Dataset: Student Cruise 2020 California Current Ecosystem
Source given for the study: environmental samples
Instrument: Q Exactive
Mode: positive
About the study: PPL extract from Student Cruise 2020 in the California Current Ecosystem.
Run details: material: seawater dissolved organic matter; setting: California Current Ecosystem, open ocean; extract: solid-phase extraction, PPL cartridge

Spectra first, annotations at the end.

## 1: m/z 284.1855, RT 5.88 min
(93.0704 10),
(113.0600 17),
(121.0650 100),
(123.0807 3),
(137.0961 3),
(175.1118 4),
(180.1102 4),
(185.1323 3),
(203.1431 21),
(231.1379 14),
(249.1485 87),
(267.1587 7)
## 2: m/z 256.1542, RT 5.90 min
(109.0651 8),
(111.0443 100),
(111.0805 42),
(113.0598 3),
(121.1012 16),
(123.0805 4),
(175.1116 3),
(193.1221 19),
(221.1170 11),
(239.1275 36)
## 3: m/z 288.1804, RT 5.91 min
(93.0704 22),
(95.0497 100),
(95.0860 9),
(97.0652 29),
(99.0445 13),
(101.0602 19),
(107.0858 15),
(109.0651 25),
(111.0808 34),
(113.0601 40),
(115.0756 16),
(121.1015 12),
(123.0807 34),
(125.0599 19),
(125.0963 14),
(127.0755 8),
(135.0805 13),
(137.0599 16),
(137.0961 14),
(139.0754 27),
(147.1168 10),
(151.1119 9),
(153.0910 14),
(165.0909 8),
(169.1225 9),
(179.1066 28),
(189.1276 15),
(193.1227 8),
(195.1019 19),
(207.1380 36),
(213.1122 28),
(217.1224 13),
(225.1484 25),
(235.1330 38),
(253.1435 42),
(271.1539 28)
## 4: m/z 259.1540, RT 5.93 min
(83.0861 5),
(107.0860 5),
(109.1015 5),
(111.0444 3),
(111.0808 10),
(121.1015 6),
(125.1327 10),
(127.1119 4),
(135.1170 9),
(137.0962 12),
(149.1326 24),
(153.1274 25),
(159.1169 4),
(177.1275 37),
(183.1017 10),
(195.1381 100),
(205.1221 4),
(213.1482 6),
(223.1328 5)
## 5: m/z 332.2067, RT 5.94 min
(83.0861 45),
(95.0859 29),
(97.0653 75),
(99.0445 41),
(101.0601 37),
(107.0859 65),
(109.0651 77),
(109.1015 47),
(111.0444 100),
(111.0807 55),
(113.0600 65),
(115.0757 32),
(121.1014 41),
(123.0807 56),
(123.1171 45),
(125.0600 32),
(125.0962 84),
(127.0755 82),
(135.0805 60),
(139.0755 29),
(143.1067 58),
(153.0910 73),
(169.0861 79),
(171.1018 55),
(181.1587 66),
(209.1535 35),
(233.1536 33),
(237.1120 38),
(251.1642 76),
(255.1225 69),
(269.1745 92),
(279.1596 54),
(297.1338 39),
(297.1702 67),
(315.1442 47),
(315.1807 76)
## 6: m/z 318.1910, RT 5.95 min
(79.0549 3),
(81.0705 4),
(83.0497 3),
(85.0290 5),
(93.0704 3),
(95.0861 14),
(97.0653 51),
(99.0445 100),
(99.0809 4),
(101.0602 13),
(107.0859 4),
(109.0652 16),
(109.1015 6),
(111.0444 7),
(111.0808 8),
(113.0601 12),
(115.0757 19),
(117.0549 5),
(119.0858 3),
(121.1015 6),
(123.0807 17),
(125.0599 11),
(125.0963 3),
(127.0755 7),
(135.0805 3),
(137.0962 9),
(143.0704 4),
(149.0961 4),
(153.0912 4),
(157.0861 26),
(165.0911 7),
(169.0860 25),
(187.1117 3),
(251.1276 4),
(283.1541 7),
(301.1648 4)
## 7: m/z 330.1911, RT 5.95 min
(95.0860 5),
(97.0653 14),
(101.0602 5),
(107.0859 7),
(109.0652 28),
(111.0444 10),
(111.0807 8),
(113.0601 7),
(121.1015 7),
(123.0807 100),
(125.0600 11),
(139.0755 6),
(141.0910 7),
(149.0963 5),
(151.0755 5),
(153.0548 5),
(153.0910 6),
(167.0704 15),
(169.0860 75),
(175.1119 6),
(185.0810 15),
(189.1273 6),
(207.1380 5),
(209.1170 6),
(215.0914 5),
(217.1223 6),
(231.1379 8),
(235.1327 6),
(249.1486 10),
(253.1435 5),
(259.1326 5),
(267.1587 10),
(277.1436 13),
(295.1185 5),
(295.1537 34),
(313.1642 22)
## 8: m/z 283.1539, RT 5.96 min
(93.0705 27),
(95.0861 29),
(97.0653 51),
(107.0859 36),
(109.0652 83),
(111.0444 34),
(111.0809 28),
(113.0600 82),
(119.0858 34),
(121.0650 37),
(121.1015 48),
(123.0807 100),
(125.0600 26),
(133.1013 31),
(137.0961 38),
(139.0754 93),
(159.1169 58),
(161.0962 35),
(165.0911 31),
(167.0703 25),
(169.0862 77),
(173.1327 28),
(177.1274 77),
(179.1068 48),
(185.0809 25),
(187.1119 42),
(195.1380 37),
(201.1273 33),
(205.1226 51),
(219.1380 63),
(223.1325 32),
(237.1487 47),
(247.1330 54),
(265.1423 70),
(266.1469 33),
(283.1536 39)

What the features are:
1 (284.1855): Likely formula C15H22O4 ([M+NH4]+, ion C15H26NO4+).
2 (256.1542): Likely formula C13H18O4 ([M+NH4]+, ion C13H22NO4+).
3 (288.1804): Likely formula C14H22O5 ([M+NH4]+, ion C14H26NO5+).
4 (259.1540): Likely formula C13H22O5 ([M+H]+, ion C13H23O5+).
5 (332.2067): Fragment formulas: 127.0755 C7H11O2+, 125.0962 C8H13O+, 111.0444 C6H7O2+. Likely formula C16H26O6 ([M+NH4]+, ion C16H30NO6+).
6 (318.1910): Assigned ions: 99.0445 C5H7O2+, 97.0653 C6H9O+. Ion formula C15H28NO6+; adduct and structure open.
7 (330.1911): Likely formula C16H24O6 ([M+NH4]+, ion C16H28NO6+).
8 (283.1539): Ion formula C15H23O5+; adduct and structure open.
